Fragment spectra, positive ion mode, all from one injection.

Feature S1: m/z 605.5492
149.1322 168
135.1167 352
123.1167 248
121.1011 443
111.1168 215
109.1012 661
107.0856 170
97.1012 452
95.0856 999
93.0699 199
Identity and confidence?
C39H73O4+; most likely C39H74O5 as [M+H-H2O]+. No structure assigned. Likely class: Glycerolipids. Observed at 3265 s.

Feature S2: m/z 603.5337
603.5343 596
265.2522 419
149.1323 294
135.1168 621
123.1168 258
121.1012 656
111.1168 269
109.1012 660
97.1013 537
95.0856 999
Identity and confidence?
C39H71O4+; most likely C39H72O5 as [M+H-H2O]+. No structure assigned. Likely class: Glycerolipids. Observed at 3294 s.

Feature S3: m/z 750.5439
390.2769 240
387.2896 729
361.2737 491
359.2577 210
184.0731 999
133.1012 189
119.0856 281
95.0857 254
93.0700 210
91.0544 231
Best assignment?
Composition C43H77NO7P+; not identified further. Likely class: Glycerophospholipids. Observed at 3298 s.

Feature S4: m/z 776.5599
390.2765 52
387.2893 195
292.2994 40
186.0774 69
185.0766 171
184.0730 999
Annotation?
Composition C45H79NO7P+; not identified further. Likely class: Glycerophospholipids. Observed at 3321 s.

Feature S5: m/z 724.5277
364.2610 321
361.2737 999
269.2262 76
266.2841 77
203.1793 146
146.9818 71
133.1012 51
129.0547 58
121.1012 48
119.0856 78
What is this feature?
Composition C41H75NO7P+; not identified further. Likely class: Glycerophospholipids. Observed at 3322 s.

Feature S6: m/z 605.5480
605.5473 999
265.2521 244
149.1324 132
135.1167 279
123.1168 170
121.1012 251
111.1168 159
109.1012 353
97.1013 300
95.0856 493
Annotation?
C39H73O4+; most likely C39H74O5 as [M+H-H2O]+. No structure assigned. Likely class: Glycerolipids. Observed at 3326 s.

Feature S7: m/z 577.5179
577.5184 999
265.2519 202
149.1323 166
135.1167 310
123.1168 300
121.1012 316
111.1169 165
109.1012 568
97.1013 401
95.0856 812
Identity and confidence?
Composition C37H69O4+; not identified further. Likely class: Glycerolipids. Observed at 3337 s.

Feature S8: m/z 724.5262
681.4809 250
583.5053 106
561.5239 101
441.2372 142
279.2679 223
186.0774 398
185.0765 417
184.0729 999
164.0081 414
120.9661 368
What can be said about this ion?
Composition C39H76NNaO7P+; not identified further. Likely class: Glycerophospholipids. Observed at 3393 s.

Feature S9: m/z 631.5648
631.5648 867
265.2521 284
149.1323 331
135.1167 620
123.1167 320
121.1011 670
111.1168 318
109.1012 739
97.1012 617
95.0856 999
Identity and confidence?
Fragments: 135.1167 C10H15+, 121.1011 C9H13+, 109.1012 C8H13+, 95.0856 C7H11+. Best ion formula, uncertain: C41H75O4+. Observed at 3479 s.

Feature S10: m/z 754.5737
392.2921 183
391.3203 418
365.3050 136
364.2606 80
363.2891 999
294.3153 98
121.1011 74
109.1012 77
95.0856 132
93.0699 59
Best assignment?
Composition C43H81NO7P+; not identified further. Likely class: Glycerophospholipids. Observed at 3483 s.

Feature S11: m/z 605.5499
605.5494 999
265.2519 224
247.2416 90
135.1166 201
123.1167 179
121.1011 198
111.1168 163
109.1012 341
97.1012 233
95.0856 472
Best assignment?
C39H73O4+; most likely C39H74O5 as [M+H-H2O]+. No structure assigned. Likely class: Glycerolipids. Observed at 3491 s.

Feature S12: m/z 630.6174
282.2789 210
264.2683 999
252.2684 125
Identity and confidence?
Assigned ions: 282.2789 C18H36NO+, 264.2683 C18H34N+, 252.2684 C17H34N+. ceramide; Cer 18:1;O2/24:1; C42H81NO3; [M+H-H2O]+. Double-bond positions are not determined. Observed at 3499 s.

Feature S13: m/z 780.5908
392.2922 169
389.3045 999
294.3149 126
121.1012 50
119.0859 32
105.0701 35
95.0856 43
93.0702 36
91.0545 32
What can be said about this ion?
Composition C45H83NO7P+; not identified further. Likely class: Glycerophospholipids. Observed at 3554 s.

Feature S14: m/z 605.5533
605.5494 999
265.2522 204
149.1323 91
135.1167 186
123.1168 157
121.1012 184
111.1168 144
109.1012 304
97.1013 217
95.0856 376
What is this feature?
C39H73O4+; most likely C39H74O5 as [M+H-H2O]+. No structure assigned. Likely class: Glycerolipids. Observed at 3558 s.

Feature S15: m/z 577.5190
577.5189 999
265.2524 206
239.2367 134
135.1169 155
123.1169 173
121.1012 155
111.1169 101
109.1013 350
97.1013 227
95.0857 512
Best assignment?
Composition C37H69O4+; not identified further. Likely class: Glycerolipids. Observed at 3580 s.

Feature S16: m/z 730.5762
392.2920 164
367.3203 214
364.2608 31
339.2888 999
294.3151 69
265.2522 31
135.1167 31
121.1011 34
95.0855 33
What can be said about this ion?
Composition C41H81NO7P+; not identified further. Likely class: Glycerophospholipids. Observed at 3598 s.

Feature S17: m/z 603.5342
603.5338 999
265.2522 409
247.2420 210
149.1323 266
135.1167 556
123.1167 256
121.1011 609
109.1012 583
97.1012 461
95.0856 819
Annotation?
Main product ions: 265.2522 C18H33O+, 135.1167 C10H15+, 121.1011 C9H13+, 109.1012 C8H13+, 97.1012 C7H13+, 95.0856 C7H11+. C39H71O4+; most likely C39H72O5 as [M+H-H2O]+. No structure assigned. Likely class: Glycerolipids. Observed at 3613 s.

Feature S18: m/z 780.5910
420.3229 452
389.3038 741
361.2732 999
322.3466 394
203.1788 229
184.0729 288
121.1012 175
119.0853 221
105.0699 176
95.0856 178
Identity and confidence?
Main product ions: 420.3229 C22H47NO4P+, 389.3038 C25H41O3+, 361.2732 C23H37O3+. Composition C45H83NO7P+; not identified further. Likely class: Glycerophospholipids. Observed at 3619 s.

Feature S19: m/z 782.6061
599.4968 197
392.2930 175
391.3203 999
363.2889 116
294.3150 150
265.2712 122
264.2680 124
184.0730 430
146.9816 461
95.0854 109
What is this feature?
Main product ions: 392.2930 C20H43NO4P+, 391.3203 C25H43O3+, 184.0730 C5H15NO4P+. Composition C45H85NO7P+; not identified further. Likely class: Glycerophospholipids. Observed at 3665 s.

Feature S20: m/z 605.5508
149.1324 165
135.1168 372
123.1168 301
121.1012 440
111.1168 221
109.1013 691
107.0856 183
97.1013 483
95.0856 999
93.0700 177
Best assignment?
C39H73O4+; most likely C39H74O5 as [M+H-H2O]+. No structure assigned. Likely class: Glycerolipids. Observed at 3685 s.

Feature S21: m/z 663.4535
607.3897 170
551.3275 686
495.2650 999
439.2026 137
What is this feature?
Putatively Tris(2,4-di-tert-butylphenyl)phosphate (C42H63O4P, [M+H]+): CC(C)(C)c1ccc(OP(=O)(Oc2ccc(C(C)(C)C)cc2C(C)(C)C)Oc2ccc(C(C)(C)C)cc2C(C)(C)C)c(C(C)(C)C)c1. Compound class: Organic phosphoric acids and derivatives. Observed at 3691 s.

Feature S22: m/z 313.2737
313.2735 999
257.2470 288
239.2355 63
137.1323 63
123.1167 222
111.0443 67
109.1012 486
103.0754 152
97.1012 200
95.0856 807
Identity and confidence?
Peaks explained: 257.2470 C16H33O2+, 123.1167 C9H15+, 109.1012 C8H13+, 103.0754 C5H11O2+, 97.1012 C7H13+, 95.0856 C7H11+. Composition C19H37O3+; not identified further. Observed at 3715 s.

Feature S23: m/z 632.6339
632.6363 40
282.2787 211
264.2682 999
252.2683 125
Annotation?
Lipid: Cer 18:1;O2/24:0 (C42H83NO3, [M+H-H2O]+). Observed at 3739 s.

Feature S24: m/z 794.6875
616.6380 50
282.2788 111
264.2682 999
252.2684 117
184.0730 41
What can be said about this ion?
Fragments: 616.6380 C42H82NO+, 282.2788 C18H36NO+, 264.2682 C18H34N+, 252.2684 C17H34N+. C48H92NO7+; most likely C48H93NO8 as [M+H-H2O]+. No structure assigned. Likely class: Sphingolipids. Observed at 3742 s.

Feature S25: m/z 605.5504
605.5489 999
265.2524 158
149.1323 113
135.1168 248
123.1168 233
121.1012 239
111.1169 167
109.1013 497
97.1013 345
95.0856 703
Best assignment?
Fragment formulas: 109.1013 C8H13+, 97.1013 C7H13+, 95.0856 C7H11+. C39H73O4+; most likely C39H74O5 as [M+H-H2O]+. No structure assigned. Likely class: Glycerolipids. Observed at 3743 s.

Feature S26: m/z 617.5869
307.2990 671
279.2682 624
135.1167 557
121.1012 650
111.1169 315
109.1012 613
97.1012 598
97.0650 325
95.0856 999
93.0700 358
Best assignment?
Ion C41H77O3+; neutral C41H76O3, RDBE 4; structure open. Observed at 3748 s.

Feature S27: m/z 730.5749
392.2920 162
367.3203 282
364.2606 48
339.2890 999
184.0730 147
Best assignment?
Composition C41H81NO7P+; not identified further. Likely class: Glycerophospholipids. Observed at 3750 s.

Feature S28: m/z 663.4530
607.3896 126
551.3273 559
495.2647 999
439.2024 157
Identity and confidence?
[M+H]+, C42H63O4P, c1(C(C)(C)C)cc(C(C)(C)C)ccc1OP(=O)(Oc1ccc(C(C)(C)C)cc1C(C)(C)C)Oc1ccc(C(C)(C)C)cc1C(C)(C)C, Tris(2,4-di-tert-butylphenyl)phosphate [level 2]. Belongs to Organic phosphoric acids and derivatives. Observed at 3753 s.

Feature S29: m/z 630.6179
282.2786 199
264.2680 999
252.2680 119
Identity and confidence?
Fragments: 282.2786 C18H36NO+, 264.2680 C18H34N+, 252.2680 C17H34N+. Level 3: Cer 18:1;O2/24:1 | C42H81NO3 | [M+H-H2O]+. Double-bond positions are not determined. Observed at 3760 s.

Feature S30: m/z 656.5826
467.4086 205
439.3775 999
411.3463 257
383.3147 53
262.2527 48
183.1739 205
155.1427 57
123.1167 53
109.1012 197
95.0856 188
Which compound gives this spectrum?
Lipid: TG 36:0 (C39H74O6, [M+NH4]+). Observed at 3798 s.

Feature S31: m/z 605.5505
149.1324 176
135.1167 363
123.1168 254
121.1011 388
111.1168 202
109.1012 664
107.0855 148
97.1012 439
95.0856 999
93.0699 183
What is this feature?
Fragment formulas: 109.1012 C8H13+, 95.0856 C7H11+. C39H73O4+; most likely C39H74O5 as [M+H-H2O]+. No structure assigned. Likely class: Glycerolipids. Observed at 3807 s.

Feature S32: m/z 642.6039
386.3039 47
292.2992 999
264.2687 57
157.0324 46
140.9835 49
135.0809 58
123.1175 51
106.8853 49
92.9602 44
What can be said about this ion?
Composition C39H80NO5+; not identified further. Observed at 3846 s.

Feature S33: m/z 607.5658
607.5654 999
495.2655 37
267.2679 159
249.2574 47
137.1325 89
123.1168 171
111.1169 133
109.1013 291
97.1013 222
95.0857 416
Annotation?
Fragments: 267.2679 C18H35O+, 123.1168 C9H15+, 111.1169 C8H15+, 109.1013 C8H13+, 97.1013 C7H13+, 95.0857 C7H11+. Composition C39H75O4+; not identified further. Likely class: Glycerolipids. Observed at 3849 s.

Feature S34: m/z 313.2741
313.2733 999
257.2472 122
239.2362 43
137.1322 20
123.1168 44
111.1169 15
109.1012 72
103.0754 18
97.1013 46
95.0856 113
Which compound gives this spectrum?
Peaks explained: 257.2472 C16H33O2+, 109.1012 C8H13+, 97.1013 C7H13+, 95.0856 C7H11+. Composition C19H37O3+; not identified further. Likely class: Glycerolipids. Observed at 3861 s.

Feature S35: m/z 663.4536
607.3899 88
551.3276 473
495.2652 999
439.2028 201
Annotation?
Peaks explained: 551.3276 C34H48O4P+, 495.2652 C30H40O4P+, 439.2028 C26H32O4P+. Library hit: Tris(2,4-di-tert-butylphenyl)phosphate; C42H63O4P; [M+H]+; CC(C)(C)c1ccc(OP(=O)(Oc2ccc(C(C)(C)C)cc2C(C)(C)C)Oc2ccc(C(C)(C)C)cc2C(C)(C)C)c(C(C)(C)C)c1. Class: Organic acids and derivatives > Organic phosphoric acids and derivatives. Observed at 3887 s.

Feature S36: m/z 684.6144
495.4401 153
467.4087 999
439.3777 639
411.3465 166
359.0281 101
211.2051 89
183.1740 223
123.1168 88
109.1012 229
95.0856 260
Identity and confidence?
Assigned ions: 467.4087 C29H55O4+, 439.3777 C27H51O4+, 411.3465 C25H47O4+, 183.1740 C12H23O+, 109.1012 C8H13+, 95.0856 C7H11+. triacylglycerol; TG 38:0; C41H78O6; [M+NH4]+. Observed at 3905 s.

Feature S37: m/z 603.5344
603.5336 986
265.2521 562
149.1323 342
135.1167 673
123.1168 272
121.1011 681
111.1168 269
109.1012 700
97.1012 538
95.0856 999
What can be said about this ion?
Fragments: 135.1167 C10H15+, 121.1011 C9H13+, 109.1012 C8H13+, 95.0856 C7H11+. C39H71O4+; most likely C39H72O5 as [M+H-H2O]+. No structure assigned. Likely class: Glycerolipids. Observed at 3940 s.

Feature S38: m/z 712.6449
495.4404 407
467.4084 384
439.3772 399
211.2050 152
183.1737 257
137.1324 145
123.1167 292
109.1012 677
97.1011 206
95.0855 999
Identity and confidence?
Peaks explained: 495.4404 C31H59O4+, 467.4084 C29H55O4+, 439.3772 C27H51O4+, 123.1167 C9H15+, 109.1012 C8H13+, 95.0855 C7H11+. Level 3: TG 40:0 | C43H82O6 | [M+NH4]+. Observed at 3997 s.

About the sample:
Sample origin: Homo sapiens
Mass spectrometer: LTQ Orbitrap Velos
Preparation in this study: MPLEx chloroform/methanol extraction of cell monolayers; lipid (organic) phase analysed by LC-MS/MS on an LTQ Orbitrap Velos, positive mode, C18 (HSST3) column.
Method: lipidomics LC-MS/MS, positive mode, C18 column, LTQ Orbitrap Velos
Strain: Calu-3
Time: 0 h
Material: cultured lung cells, lipid extract
Treatment: mock infection
Extract: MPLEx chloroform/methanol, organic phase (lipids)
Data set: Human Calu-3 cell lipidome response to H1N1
Keywords: omics, lipidomics, H7N9
MassIVE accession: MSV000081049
